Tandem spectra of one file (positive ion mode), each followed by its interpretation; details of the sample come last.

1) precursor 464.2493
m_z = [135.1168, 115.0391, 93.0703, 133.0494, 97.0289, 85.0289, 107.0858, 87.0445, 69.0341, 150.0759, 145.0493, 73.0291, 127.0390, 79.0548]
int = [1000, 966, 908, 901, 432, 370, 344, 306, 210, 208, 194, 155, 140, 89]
Composition C21H38NO10+; not identified further. Class: Prenol lipids. (p = 1.00). tR 5.3 min.
Peak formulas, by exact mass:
  69.0341 C4H5O+
  73.0291 C3H5O2+
  79.0548 C6H7+
  85.0289 C4H5O2+
  87.0445 C4H7O2+
  93.0703 C7H9+
  97.0289 C5H5O2+
  107.0858 C8H11+
  115.0391 C5H7O3+
  127.0390 C6H7O3+
  133.0494 C5H9O4+
  135.1168 C10H15+
  145.0493 C6H9O4+
  150.0759 C5H12NO4+

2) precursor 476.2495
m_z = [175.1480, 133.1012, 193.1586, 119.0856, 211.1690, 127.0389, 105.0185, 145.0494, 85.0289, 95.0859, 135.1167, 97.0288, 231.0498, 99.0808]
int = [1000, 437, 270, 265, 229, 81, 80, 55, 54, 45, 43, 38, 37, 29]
Likely formula C22H34O10 ([M+NH4]+, ion C22H38NO10+). (p = 0.94). tR 5.2 min.
Peak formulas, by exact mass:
  85.0289 C4H5O2+
  95.0859 C7H11+
  105.0185 C3H5O4+
  119.0856 C9H11+
  127.0389 C6H7O3+
  133.1012 C10H13+
  135.1167 C10H15+
  145.0494 C6H9O4+
  175.1480 C13H19+
  193.1586 C13H21O+
  211.1690 C13H23O2+
Candidates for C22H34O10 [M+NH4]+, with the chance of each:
  CC1=CC(=O)CC(C)(C)C1CCC(C)OC1OC(COC(=O)CC(=O)O)C(O)C(O)C1O: 0.38
  CC(=O)CCC1=C(C)CC(OC2OC(COC(=O)CC(=O)O)C(O)C(O)C2O)CC1(C)C (in silico): 0.04
  something else: 0.58

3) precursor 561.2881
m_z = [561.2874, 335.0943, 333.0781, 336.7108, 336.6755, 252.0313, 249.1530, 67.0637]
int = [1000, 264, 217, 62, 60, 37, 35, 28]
Unknown. tR 5.4 min.

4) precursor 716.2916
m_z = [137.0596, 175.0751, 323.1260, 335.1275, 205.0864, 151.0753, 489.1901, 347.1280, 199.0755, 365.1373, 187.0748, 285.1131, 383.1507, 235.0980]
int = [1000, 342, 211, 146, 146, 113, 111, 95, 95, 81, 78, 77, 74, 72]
Likely formula C36H42O14 ([M+NH4]+, ion C36H46NO14+). (p = 0.98). tR 5.2 min.
Peak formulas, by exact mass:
  137.0596 C8H9O2+
  151.0753 C9H11O2+
  175.0751 C11H11O2+
  187.0748 C12H11O2+
  199.0755 C13H11O2+
  205.0864 C12H13O3+
  285.1131 C17H17O4+
  335.1275 C21H19O4+
  347.1280 C22H19O4+
  365.1373 C22H21O5+
  489.1901 C29H29O7+

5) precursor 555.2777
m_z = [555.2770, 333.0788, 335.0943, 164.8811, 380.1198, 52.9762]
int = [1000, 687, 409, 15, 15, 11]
Composition C26H44NaO11+; not identified further. (p = 0.91). tR 5.4 min.
Peak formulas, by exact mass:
  333.0788 C11H18NaO10+
  335.0943 C11H20NaO10+
  555.2770 C26H44NaO11+ (precursor)

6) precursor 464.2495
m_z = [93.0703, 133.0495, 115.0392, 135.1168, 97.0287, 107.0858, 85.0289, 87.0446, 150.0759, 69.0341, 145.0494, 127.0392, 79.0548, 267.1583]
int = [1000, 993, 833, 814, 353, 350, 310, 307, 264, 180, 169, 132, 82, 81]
Composition C21H38NO10+; not identified further. (p = 1.00). tR 5.3 min.
Peak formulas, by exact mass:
  69.0341 C4H5O+
  79.0548 C6H7+
  85.0289 C4H5O2+
  87.0446 C4H7O2+
  93.0703 C7H9+
  97.0287 C5H5O2+
  107.0858 C8H11+
  115.0392 C5H7O3+
  127.0392 C6H7O3+
  133.0495 C5H9O4+
  135.1168 C10H15+
  145.0494 C6H9O4+
  150.0759 C5H12NO4+
  267.1583 C15H23O4+

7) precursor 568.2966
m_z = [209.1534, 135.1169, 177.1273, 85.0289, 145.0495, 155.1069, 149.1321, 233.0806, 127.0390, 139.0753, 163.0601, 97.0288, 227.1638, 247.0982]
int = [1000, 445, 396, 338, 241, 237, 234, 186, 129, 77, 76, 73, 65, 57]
Likely formula C25H42O13 ([M+NH4]+, ion C25H46NO13+). (p = 0.99). tR 5.2 min.
Peak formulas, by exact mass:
  85.0289 C4H5O2+
  97.0288 C5H5O2+
  127.0390 C6H7O3+
  135.1169 C10H15+
  139.0753 C8H11O2+
  145.0495 C6H9O4+
  149.1321 C11H17+
  155.1069 C9H15O2+
  163.0601 C6H11O5+
  177.1273 C12H17O+
  209.1534 C13H21O2+
  227.1638 C13H23O3+
  233.0806 C13H13O4+

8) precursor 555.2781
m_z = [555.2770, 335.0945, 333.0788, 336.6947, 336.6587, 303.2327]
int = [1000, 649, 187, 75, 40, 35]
Composition C26H44NaO11+; not identified further. (p = 0.91). tR 5.3 min.
Peak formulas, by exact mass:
  303.2327 C20H31O2+
  333.0788 C11H18NaO10+
  335.0945 C11H20NaO10+
  555.2770 C26H44NaO11+ (precursor)

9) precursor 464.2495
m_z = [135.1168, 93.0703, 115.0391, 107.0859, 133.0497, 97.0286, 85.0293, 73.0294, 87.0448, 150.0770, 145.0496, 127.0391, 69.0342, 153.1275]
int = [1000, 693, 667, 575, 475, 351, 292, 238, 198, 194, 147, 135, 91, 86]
C21H34O10, [M+NH4]+: CC1(C)C2CC=C(COC3OC(COC4OCC(O)(CO)C4O)C(O)C(O)C3O)C1C2 or an isomer (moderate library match). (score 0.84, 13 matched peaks). tR 5.3 min.
Peak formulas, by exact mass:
  69.0342 C4H5O+
  85.0293 C4H5O2+
  87.0448 C4H7O2+
  93.0703 C7H9+
  97.0286 C5H5O2+
  107.0859 C8H11+
  115.0391 C5H7O3+
  127.0391 C6H7O3+
  133.0497 C5H9O4+
  135.1168 C10H15+
  145.0496 C6H9O4+
  150.0770 C5H12NO4+
  153.1275 C10H17O+

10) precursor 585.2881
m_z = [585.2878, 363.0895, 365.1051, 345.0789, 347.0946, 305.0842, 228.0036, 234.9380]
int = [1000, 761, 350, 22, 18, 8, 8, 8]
Likely formula C27H46O12 ([M+Na]+, ion C27H46NaO12+). (p = 0.98). tR 5.2 min.
Peak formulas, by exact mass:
  363.0895 C12H20NaO11+
  365.1051 C12H22NaO11+
  585.2878 C27H46NaO12+ (precursor)

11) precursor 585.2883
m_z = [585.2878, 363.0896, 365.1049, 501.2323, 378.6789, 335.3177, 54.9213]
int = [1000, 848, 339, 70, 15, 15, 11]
Likely formula C27H46O12 ([M+Na]+, ion C27H46NaO12+). (p = 0.99). tR 5.2 min.
Peak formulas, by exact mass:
  363.0896 C12H20NaO11+
  365.1049 C12H22NaO11+
  585.2878 C27H46NaO12+ (precursor)

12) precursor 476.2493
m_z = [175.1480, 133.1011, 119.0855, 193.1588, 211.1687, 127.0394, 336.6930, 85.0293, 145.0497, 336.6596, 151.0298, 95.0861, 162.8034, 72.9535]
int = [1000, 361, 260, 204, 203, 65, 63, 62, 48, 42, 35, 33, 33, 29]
Likely formula C22H34O10 ([M+NH4]+, ion C22H38NO10+). (p = 0.93). tR 5.3 min.
Peak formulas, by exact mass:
  85.0293 C4H5O2+
  119.0855 C9H11+
  127.0394 C6H7O3+
  133.1011 C10H13+
  145.0497 C6H9O4+
  175.1480 C13H19+
  193.1588 C13H21O+
  211.1687 C13H23O2+
Candidates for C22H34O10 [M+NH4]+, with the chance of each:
  CC1=CC(=O)CC(C)(C)C1CCC(C)OC1OC(COC(=O)CC(=O)O)C(O)C(O)C1O: 0.38
  CC(=O)CCC1=C(C)CC(OC2OC(COC(=O)CC(=O)O)C(O)C(O)C2O)CC1(C)C (in silico): 0.04
  something else: 0.58

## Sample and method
Organism: Plumeria rubra
Acquired on: Orbitrap Fusion
Study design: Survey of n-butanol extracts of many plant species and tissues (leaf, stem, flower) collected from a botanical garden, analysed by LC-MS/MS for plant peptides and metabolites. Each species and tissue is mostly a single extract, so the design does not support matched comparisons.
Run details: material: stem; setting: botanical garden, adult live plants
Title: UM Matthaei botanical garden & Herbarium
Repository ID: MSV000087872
